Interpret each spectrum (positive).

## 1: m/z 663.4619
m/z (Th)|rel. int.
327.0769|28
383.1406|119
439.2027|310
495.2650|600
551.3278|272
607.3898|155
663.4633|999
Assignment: Unassigned. RT = 12.0 min

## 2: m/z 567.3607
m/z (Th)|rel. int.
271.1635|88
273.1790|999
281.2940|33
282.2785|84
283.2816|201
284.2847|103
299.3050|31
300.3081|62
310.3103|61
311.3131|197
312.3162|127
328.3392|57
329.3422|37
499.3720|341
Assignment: Unknown. RT = 12.0 min

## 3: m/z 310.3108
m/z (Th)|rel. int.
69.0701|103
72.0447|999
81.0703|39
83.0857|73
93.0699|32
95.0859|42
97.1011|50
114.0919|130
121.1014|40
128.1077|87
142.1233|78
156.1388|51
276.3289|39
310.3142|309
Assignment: The ion is C20H40NO+. Possibly formed in the source. RT = 11.9 min.
Peak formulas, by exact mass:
  156.1388: C9H18NO+
  142.1233: C8H16NO+
  128.1077: C7H14NO+
  121.1014: C9H13+
  114.0919: C6H12NO+
  97.1011: C7H13+
  95.0859: C7H11+
  83.0857: C6H11+
  72.0447: C3H6NO+
  69.0701: C5H9+

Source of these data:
Source: Escherichia coli
Mass spectrometer: Orbitrap ID-X
Sample metadata: method: Orbitrap ID-X LC-MS/MS; extract: butanol
Dataset: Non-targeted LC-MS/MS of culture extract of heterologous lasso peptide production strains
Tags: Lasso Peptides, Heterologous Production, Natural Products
